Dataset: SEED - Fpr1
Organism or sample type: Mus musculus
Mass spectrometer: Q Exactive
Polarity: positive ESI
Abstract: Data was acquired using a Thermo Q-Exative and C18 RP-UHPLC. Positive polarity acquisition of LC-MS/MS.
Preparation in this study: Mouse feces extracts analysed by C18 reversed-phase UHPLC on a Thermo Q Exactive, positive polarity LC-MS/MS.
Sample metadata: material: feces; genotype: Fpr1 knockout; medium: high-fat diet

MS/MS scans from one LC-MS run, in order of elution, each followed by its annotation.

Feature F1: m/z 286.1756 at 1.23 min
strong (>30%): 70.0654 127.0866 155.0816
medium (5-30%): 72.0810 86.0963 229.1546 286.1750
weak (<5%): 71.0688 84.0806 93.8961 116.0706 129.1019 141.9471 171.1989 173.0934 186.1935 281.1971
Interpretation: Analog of diprotin A (CCC(C)C(N)C(=O)N1CCCC1C(=O)NC(C(=O)O)C(C)CC); mass difference -56.0626, -C4H8. Ion C13H24N3O4+, neutral C13H23N3O4. The formula is firmer than the structure.
Fragment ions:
70.0654 C4H8N+
72.0810 C4H10N+
84.0806 C5H10N+
86.0963 C5H12N+
116.0706 C5H10NO2+ (C8H14N2O2 lost)
127.0866 C6H11N2O+ (C7H13NO3 lost)
129.1019 C6H13N2O+ (C7H11NO3 lost)
155.0816 C7H11N2O2+ (C6H13NO2 lost)
229.1546 C11H21N2O3+ (C2H3NO lost)
286.1750 precursor

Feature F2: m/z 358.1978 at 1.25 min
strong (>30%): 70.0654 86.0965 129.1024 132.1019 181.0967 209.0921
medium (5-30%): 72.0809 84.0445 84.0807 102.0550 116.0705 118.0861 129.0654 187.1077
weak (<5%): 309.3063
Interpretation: C16H28N3O6+; most likely C16H27N3O6 as [M+H]+. No structure assigned.
Ranked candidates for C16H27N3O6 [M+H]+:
Glu-Pro-Ile, CCC(C)C(NC(=O)C1CCCN1C(=O)C(N)CCC(=O)O)C(=O)O 15%
Glu-Pro-Leu, CC(C)CC(NC(=O)C1CCCN1C(=O)C(N)CCC(=O)O)C(=O)O 8%
Glu-Ile-Pro, CCC(C)C(NC(=O)C(N)CCC(=O)O)C(=O)N1CCCC1C(=O)O 6%
none of these 71%
Fragment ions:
70.0654 C4H8N+
72.0809 C4H10N+
84.0445 C4H6NO+
84.0807 C5H10N+
86.0965 C5H12N+
102.0550 C4H8NO2+
116.0705 C5H10NO2+
118.0861 C5H12NO2+
129.0654 C5H9N2O2+
129.1024 C6H13N2O+
132.1019 C6H14NO2+
181.0967 C9H13N2O2+ (C7H15NO4 lost)
187.1077 C8H15N2O3+ (C8H13NO3 lost)
209.0921 C10H13N2O3+ (C6H15NO3 lost)

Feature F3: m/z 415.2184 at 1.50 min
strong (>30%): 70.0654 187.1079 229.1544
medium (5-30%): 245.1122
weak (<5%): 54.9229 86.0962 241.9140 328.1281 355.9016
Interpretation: C18H31N4O7+; most likely C18H30N4O7 as [M+H]+. No structure assigned.
Fragment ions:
70.0654 C4H8N+
86.0962 C5H12N+
187.1079 C8H15N2O3+
229.1544 C11H21N2O3+ (C7H10N2O4 lost)

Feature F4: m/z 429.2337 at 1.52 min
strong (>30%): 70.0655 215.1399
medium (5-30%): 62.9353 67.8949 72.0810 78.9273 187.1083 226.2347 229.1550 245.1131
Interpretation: C19H33N4O7+; most likely C19H32N4O7 as [M+H]+. No structure assigned.
Ranked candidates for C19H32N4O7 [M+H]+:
CC(C)C(N)C(=O)NC(CC(=O)O)C(=O)N1CCCC1C(=O)NC(C(=O)O)C(C)C (in silico) 22%
none of these 78%
Fragment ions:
70.0655 C4H8N+
72.0810 C4H10N+
187.1083 C8H15N2O3+
215.1399 C10H19N2O3+
229.1550 C11H21N2O3+
245.1131 C10H17N2O5+ (C9H16N2O2 lost)

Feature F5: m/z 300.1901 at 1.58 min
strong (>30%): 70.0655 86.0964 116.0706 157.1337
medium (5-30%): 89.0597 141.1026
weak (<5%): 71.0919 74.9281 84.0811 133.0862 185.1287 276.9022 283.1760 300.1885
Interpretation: C14H26N3O4+; most likely C14H25N3O4 as [M+H]+. No structure assigned.
Ranked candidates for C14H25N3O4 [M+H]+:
Ala-Ile-Pro, CCC(C)C(NC(=O)C(C)N)C(=O)N1CCCC1C(=O)O 50%
Ala-Leu-Pro, CC(C)CC(NC(=O)C(C)N)C(=O)N1CCCC1C(=O)O 4%
Leu-Ala-Pro, CC(C)CC(N)C(=O)NC(C)C(=O)N1CCCC1C(=O)O 3%
none of these 43%
Fragment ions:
70.0655 C4H8N+
86.0964 C5H12N+
116.0706 C5H10NO2+ (C9H16N2O2 lost)
141.1026 C7H13N2O+ (C7H13NO3 lost)
157.1337 C8H17N2O+ (C6H9NO3 lost)
300.1885 precursor

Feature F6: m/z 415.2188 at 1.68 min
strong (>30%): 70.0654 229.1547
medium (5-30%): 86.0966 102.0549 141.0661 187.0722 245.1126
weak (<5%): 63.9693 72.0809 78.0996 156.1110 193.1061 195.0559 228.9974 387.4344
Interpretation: C18H31N4O7+; most likely C18H30N4O7 as [M+H]+. No structure assigned.
Fragment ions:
70.0654 C4H8N+
86.0966 C5H12N+
102.0549 C4H8NO2+
141.0661 C6H9N2O2+
187.0722 C7H11N2O4+
195.0559 C12H7N2O+
229.1547 C11H21N2O3+ (C7H10N2O4 lost)
245.1126 C10H17N2O5+ (C8H14N2O2 lost)

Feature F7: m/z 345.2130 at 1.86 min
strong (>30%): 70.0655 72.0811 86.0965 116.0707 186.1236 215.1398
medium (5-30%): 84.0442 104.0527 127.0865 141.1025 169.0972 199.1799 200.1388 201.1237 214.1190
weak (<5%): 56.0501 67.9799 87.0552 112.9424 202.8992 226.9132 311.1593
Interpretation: C15H29N4O5+; most likely C15H28N4O5 as [M+H]+. No structure assigned.
Fragment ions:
56.0501 C3H6N+
70.0655 C4H8N+
72.0811 C4H10N+
84.0442 C4H6NO+
86.0965 C5H12N+
87.0552 C3H7N2O+
116.0707 C5H10NO2+
127.0865 C6H11N2O+
141.1025 C7H13N2O+
169.0972 C8H13N2O2+ (C7H16N2O3 lost)
186.1236 C8H16N3O2+ (C7H13NO3 lost)
199.1799 C11H23N2O+ (C4H6N2O4 lost)
200.1388 C9H18N3O2+ (C6H11NO3 lost)
201.1237 C9H17N2O3+ (C6H12N2O2 lost)
214.1190 C9H16N3O3+ (C6H13NO2 lost)
215.1398 C10H19N2O3+ (C5H10N2O2 lost)

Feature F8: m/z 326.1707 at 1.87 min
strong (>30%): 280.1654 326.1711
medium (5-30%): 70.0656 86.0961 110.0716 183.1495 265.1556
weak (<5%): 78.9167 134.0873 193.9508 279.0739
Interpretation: C15H24N3O5+; most likely C15H23N3O5 as [M+H]+. No structure assigned.
Fragment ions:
70.0656 C4H8N+
86.0961 C5H12N+
110.0716 C5H8N3+
183.1495 C10H19N2O+ (C5H5NO4 lost)
265.1556 C14H21N2O3+ (CH3NO2 lost)
280.1654 C14H22N3O3+ (CH2O2 lost)
326.1711 precursor

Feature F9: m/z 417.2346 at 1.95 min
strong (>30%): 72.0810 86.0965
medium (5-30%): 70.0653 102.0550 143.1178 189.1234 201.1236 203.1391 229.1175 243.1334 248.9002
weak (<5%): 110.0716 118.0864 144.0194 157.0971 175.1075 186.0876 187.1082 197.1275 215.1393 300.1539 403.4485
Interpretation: C18H33N4O7+; most likely C18H32N4O7 as [M+H]+. No structure assigned. Likely class: Polypeptides.
Fragment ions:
70.0653 C4H8N+
72.0810 C4H10N+
86.0965 C5H12N+
102.0550 C4H8NO2+
143.1178 C7H15N2O+
187.1082 C8H15N2O3+
189.1234 C8H17N2O3+
201.1236 C9H17N2O3+
203.1391 C9H19N2O3+
215.1393 C10H19N2O3+
229.1175 C10H17N2O4+ (C8H16N2O3 lost)
243.1334 C11H19N2O4+ (C7H14N2O3 lost)

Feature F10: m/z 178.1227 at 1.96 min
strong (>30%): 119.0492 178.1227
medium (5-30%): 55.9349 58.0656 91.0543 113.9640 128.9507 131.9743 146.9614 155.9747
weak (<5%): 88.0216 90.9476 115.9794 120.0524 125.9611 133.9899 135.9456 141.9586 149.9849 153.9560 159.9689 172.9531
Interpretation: Composition C11H16NO+; not identified further.
Ranked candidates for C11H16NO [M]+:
(2-formylphenyl)methyl-trimethylazanium, C[N+](C)(C)Cc1ccccc1C=O 30%
(3-formylphenyl)methyl-trimethylazanium, C[N+](C)(C)Cc1cccc(C=O)c1 27%
trimethyl(phenacyl)azanium, C[N+](C)(C)CC(=O)c1ccccc1 10%
(4-formylphenyl)methyl-trimethylazanium, C[N+](C)(C)Cc1ccc(C=O)cc1 8%
none of these 25%
Fragment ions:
58.0656 C3H8N+ (C8H8O lost)
91.0543 C7H7+ (C4H9NO lost)
119.0492 C8H7O+ (C3H9N lost)
178.1227 precursor

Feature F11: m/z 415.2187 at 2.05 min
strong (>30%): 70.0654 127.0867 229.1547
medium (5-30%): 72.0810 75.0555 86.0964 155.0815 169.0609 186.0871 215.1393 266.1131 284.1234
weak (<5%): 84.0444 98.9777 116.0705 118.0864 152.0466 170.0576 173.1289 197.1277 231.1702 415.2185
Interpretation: C18H31N4O7+; most likely C18H30N4O7 as [M+H]+. No structure assigned.
Ranked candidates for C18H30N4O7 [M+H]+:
CCC(C)C(NC(=O)C1CCCN1C(=O)CNC(=O)C(N)CCC(=O)O)C(=O)O (in silico) 6%
CC(C)CC(NC(=O)C1CCCN1C(=O)CNC(=O)C(N)CCC(=O)O)C(=O)O (in silico) 4%
none of these 90%
Fragment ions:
70.0654 C4H8N+
72.0810 C4H10N+
75.0555 C2H7N2O+
86.0964 C5H12N+
127.0867 C6H11N2O+
155.0815 C7H11N2O2+
169.0609 C7H9N2O3+
186.0871 C7H12N3O3+
215.1393 C10H19N2O3+
229.1547 C11H21N2O3+ (C7H10N2O4 lost)
266.1131 C12H16N3O4+ (C6H15NO3 lost)
284.1234 C12H18N3O5+ (C6H13NO2 lost)
415.2185 precursor

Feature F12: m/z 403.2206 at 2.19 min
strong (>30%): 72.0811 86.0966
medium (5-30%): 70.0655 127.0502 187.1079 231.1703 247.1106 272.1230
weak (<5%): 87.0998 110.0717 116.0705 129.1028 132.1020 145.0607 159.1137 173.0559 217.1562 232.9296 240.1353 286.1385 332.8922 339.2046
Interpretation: C17H31N4O7+; most likely C17H30N4O7 as [M+H]+. No structure assigned.
Fragment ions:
70.0655 C4H8N+
72.0811 C4H10N+
86.0966 C5H12N+
127.0502 C5H7N2O2+
173.0559 C6H9N2O4+
187.1079 C8H15N2O3+
231.1703 C11H23N2O3+ (C6H8N2O4 lost)
